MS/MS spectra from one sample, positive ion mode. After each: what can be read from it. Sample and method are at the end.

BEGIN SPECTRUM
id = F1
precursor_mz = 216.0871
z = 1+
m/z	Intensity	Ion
216.0878	100	C9H14NO5+ (precursor)
168.0656	90	C8H10NO3+ (CH4O2 lost)
97.0283	89	C5H5O2+
170.0816	54	C8H12NO3+ (CH2O2 lost)
143.0581	52
71.0486	47	C4H7O+
112.0391	43	C5H6NO2+
122.0600	43	C7H8NO+ (C2H6O4 lost)
130.1422	30
86.0967	28	C5H12N+
96.0889	26
59.9899	20
110.0602	18	C6H8NO+
106.0661	15
113.9941	15	C4H2O4+•
82.0651	14	C5H8N+
84.0806	11	C5H10N+
71.0729	8
END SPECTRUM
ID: Best ion formula, uncertain: C9H14NO5+.

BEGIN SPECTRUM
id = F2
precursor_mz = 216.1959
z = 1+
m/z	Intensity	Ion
216.1962	100	C12H26NO2+ (precursor)
198.1852	73	C12H24NO+ (H2O lost)
72.0453	12	C3H6NO+
188.1518	8
83.0860	8	C6H11+
97.1010	8	C7H13+
129.0909	6	C7H13O2+ (C5H13N lost)
163.1492	6
184.1364	5
121.1009	4	C9H13+ (C3H13NO2 lost)
175.0568	3
174.0920	2
135.0804	2
134.9860	2
200.1033	2
83.0492	2
END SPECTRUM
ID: Likely formula C12H25NO2 ([M+H]+, ion C12H26NO2+).
Structure candidates for C12H25NO2 [M+H]+, most likely first: 12-Aminododecanoic acid, NCCCCCCCCCCCC(=O)O (12%); none of these (88%)

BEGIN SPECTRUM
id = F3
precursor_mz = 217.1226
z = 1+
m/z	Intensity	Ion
217.1229	100	C14H17O2+ (precursor)
171.1171	16	C13H15+ (CH2O2 lost)
57.0699	16	C4H9+
133.1015	10	C10H13+ (C4H4O2 lost)
87.0263	7
109.1015	7	C8H13+
189.0906	7	C12H13O2+ (C2H4 lost)
175.1118	7	C12H15O+ (C2H2O lost)
137.0967	6	C9H13O+ (C5H4O lost)
171.0821	6
158.1093	6	C12H14+•
117.0701	6	C9H9+
154.0781	6	C12H10+•
199.1116	5	C14H15O+ (H2O lost)
135.1180	5
175.0058	5
85.1011	5	C6H13+
135.0830	5
END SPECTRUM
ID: The ion is C14H17O2+.

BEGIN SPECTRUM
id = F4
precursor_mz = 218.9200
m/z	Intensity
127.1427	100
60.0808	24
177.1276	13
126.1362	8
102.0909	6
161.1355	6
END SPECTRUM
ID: No confident match or formula.

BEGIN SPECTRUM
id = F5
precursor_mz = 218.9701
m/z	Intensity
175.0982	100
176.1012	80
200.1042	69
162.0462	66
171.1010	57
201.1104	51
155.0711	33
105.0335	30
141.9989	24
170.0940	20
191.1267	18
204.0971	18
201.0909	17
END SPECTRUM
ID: Unknown.

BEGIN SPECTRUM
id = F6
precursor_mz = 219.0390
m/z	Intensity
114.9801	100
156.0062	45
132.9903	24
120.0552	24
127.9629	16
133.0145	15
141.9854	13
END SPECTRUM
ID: Not annotated.

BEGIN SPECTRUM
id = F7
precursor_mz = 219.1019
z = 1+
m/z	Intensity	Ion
219.1019	100	C13H15O3+ (precursor)
163.0389	68	C9H7O3+ (C4H8 lost)
177.1277	25
175.1124	23	C12H15O+ (CO2 lost)
173.0596	22	C11H9O2+ (C2H6O lost)
97.1013	21
135.0808	21	C9H11O+ (C4H4O2 lost)
159.0828	20
71.0855	19	C5H11+
191.0715	16
149.0962	16	C10H13O+ (C3H2O2 lost)
79.0543	14	C6H7+
107.0856	14	C8H11+
131.0848	10	C10H11+ (C3H4O3 lost)
158.0786	10
141.0710	10
83.0492	8	C5H7O+
57.0701	6	C4H9+
END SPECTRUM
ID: The ion is C13H15O3+.

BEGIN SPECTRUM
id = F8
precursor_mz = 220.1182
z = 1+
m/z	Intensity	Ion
90.0548	100	C3H8NO2+
133.0040	45
73.0284	45	C3H5O2+
115.9776	39
220.1151	33
202.1073	31	C9H16NO4+ (H2O lost)
157.0042	28
192.0453	21
178.0868	17
87.0800	14	C5H11O+
133.9884	12
137.8515	12
113.0593	11	C6H9O2+
148.1123	10
163.0376	10
142.0872	10
96.8961	7
73.9557	7
END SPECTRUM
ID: Likely formula C9H17NO5 ([M+H]+, ion C9H18NO5+).
Structure candidates for C9H17NO5 [M+H]+, most likely first: pantothenic acid, CC(C)(CO)C(O)C(=O)NCCC(=O)O (39%); none of these (61%)

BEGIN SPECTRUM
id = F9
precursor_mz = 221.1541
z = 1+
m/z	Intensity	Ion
163.1112	100	C11H15O+ (C3H6O lost)
133.1018	94	C10H13+ (C4H8O2 lost)
149.1314	80
175.1484	75	C13H19+ (CH2O2 lost)
144.0942	72	C11H12+•
157.1012	70	C12H13+ (C2H8O2 lost)
71.0489	61	C4H7O+
189.0344	51
82.0651	44
161.0958	42	C11H13O+ (C3H8O lost)
165.1048	40
139.0751	37	C8H11O2+ (C6H10 lost)
109.0655	37	C7H9O+
161.1320	36	C12H17+ (C2H4O2 lost)
141.0703	31	C11H9+ (C3H12O2 lost)
204.1024	30
176.1084	30
164.1315	26
END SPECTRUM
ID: The ion is C14H21O2+.
Structure candidates for C14H20O2 [M+H]+, most likely first: CCCC(=O)OC(C)(C)Cc1ccccc1 (47%); none of these (53%)

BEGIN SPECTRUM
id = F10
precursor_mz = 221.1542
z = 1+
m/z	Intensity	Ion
221.1542	100	C14H21O2+ (precursor)
81.0698	70	C6H9+
143.0854	66	C11H11+ (C3H10O2 lost)
67.0542	59	C5H7+
203.1800	49
73.0469	46
121.1015	45	C9H13+
105.0333	44	C7H5O+
119.0855	42	C9H11+
109.1016	40	C8H13+
55.0542	37	C4H7+
151.1110	28	C10H15O+ (C4H6O lost)
175.0759	26
115.0536	25	C9H7+
206.1104	25
165.8869	23
79.0547	21	C6H7+
170.0135	18
END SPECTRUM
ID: The ion is C14H21O2+.
Structure candidates for C14H20O2 [M+H]+, most likely first: CC1=CC2OC3CCC(C)(C2CC1)C31CO1 (24%); CC1(C)CCC2(O)CC3CCC(C=O)=C3C12 (8%); 3-[(2E)-3,7-dimethylocta-2,6-dienyl]-3H-furan-2-one, CC(C)=CCCC(C)=CCC1C=COC1=O (5%); CC(CO)=C1CCC2=C(CO)CC=CC12C (3%); none of these (60%)

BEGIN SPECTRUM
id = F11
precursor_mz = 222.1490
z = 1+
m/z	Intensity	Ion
204.1379	100	C13H18NO+ (H2O lost)
222.1493	98	C13H20NO2+ (precursor)
81.0698	18	C6H9+
204.1016	15
164.1081	13
119.0849	12	C9H11+
174.0915	10	C11H12NO+ (C2H8O lost)
111.0658	10
219.1209	9
194.1534	8	C12H20NO+ (CO lost)
190.1222	7	C12H16NO+ (CH4O lost)
162.1283	5	C11H16N+ (C2H4O2 lost)
END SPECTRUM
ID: The ion is C13H20NO2+.

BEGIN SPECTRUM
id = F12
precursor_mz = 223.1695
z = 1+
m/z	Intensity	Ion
149.1329	100	C11H17+ (C3H6O2 lost)
177.0915	88
145.0644	88
120.0890	82
91.0541	76	C7H7+
59.0603	75
119.0854	75	C9H11+
121.1011	69	C9H13+
135.1166	66	C10H15+ (C4H8O2 lost)
163.1116	64	C11H15O+ (C3H8O lost)
159.1197	59
177.1275	56	C12H17O+ (C2H6O lost)
205.0753	54
107.0859	51	C8H11+
109.1015	50	C8H13+
193.1037	45
135.0798	42	C9H11O+ (C5H12O lost)
128.0300	37
END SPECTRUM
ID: The ion is C14H23O2+.
Structure candidates for C14H22O2 [M+H]+, most likely first: ethyl (2E,4E)-5,9-dimethyldeca-2,4,8-trienoate, CCOC(=O)C=CC=C(C)CCC=C(C)C (21%); CCOC(=O)C1C2CC3C(CC21C)C3(C)C (8%); CCOC(=O)C1C2CC3CC(C3(C)C)C21C (5%); none of these (66%)

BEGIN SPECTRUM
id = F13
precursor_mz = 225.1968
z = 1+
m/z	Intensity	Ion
225.1961	100	C13H25N2O+ (precursor)
100.1120	36	C6H14N+ from *NC1CCCCC1
143.1178	5	C7H15N2O+ from *NC(=O)NC1CCCCC1
83.0855	3	C6H11+ from *C1CCCCC1
61.0395	1
END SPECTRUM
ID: C13H24N2O, seen as [M+H]+; assigned to Dicyclohexylurea, O=C(NC1CCCCC1)NC1CCCCC1. Class: Organic carbonic acids and derivatives.
Structure candidates for C13H24N2O [M+H]+, most likely first: Dicyclohexylurea, O=C(NC1CCCCC1)NC1CCCCC1 (98%); none of these (2%)

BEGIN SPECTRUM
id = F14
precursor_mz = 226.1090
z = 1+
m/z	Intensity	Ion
226.1086	100	C12H12N5+ (precursor)
69.0449	11	C3H5N2+
91.0545	7	C7H7+
170.0717	3	C10H8N3+ (C2H4N2 lost)
180.1017	3
130.1590	2
198.0917	2
121.1010	2
92.0545	2
122.0970	2
82.0399	2	C3H4N3+
210.0348	1
199.0981	1	C11H11N4+ (HCN lost)
END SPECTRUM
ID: Likely formula C12H11N5 ([M+H]+, ion C12H12N5+).
Structure candidates for C12H11N5 [M+H]+, most likely first: N-Benzyladenine, c1ccc(CNc2ncnc3nc[nH]c23)cc1 (39%); 9-benzyl-6H-purin-6-amine, NC1N=C=Nc2c1ncn2Cc1ccccc1 (10%); none of these (51%)

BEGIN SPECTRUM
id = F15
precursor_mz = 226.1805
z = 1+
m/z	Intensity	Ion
180.1755	100	C12H22N+ (CH2O2 lost)
208.1701	86	C13H22NO+ (H2O lost)
110.0965	75	C7H12N+
95.0851	71	C7H11+
198.1846	65	C12H24NO+ (CO lost)
69.0447	62
181.1586	59	C12H21O+ (CH3NO lost)
108.0817	55	C7H10N+
83.0724	47
191.1434	37	C13H19O+ (H2O + NH3 lost)
150.0992	30
69.0334	29	C4H5O+
81.0696	27	C6H9+
57.0697	23	C4H9+
209.1528	18	C13H21O2+ (NH3 lost)
208.0511	15
148.0834	13
END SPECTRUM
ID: The ion is C13H24NO2+.

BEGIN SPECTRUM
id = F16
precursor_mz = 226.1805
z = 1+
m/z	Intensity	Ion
119.0857	100	C9H11+
59.0603	38
91.0544	34	C7H7+
81.0698	25	C6H9+
107.0856	25	C8H11+
120.0889	24
69.0445	13
208.1194	12
173.1347	10
208.1702	10	C13H22NO+ (H2O lost)
69.0701	8	C5H9+
184.9422	7
71.0854	7	C5H11+
209.1545	7	C13H21O2+ (NH3 lost)
135.0800	7
226.1837	6
55.0293	5
109.1008	5	C8H13+
END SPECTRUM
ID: The ion is C13H24NO2+.

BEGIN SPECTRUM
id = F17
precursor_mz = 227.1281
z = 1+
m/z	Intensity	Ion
125.0957	100	C8H13O+
135.0804	94	C9H11O+ (C3H8O3 lost)
227.1268	74	C12H19O4+ (precursor)
171.1053	49
191.1072	49	C12H15O2+ (2 H2O lost)
67.0541	44	C5H7+
199.0751	43
113.0598	33	C6H9O2+
197.0974	33
209.1179	32	C12H17O3+ (H2O lost)
93.0696	31	C7H9+
55.0177	28	C3H3O+
153.0929	27
97.1007	25	C7H13+
109.1016	21	C8H13+
133.0656	21	C9H9O+ (C3H10O3 lost)
167.0703	20	C9H11O3+ (C3H8O lost)
184.0881	20
END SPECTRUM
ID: Likely formula C12H18O4 ([M+H]+, ion C12H19O4+).

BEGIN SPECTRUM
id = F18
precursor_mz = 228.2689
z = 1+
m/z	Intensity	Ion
228.2689	100	C15H34N+ (precursor)
57.0697	23	C4H9+
55.0545	20	C4H7+
195.1225	13
146.0810	13
71.0852	11	C5H11+
180.1208	8
105.0695	8
88.0754	5
END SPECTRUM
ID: The ion is C15H34N+. Class: Organonitrogen compounds.

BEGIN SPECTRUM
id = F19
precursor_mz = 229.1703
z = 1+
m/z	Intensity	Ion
229.1701	100	C15H21N2+ (precursor)
200.1301	2	C13H16N2+•
173.0986	2
117.0704	2	C9H9+
123.0419	2
122.0966	1	C8H12N+
END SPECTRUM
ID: The ion is C15H21N2+.

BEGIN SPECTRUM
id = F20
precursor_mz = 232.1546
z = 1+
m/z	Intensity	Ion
85.0283	100	C4H5O2+
184.0371	16
133.9883	14
133.0093	12
118.0659	8	C8H8N+
144.1014	6	C7H14NO2+ (C4H8O2 lost)
173.0806	6	C8H13O4+ (C3H9N lost)
190.1222	4
140.0900	3
END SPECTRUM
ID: acylcarnitine; CAR 4:0; C11H21NO4; [M+H]+. The spectrum gives chain length, not branching or attachment site.
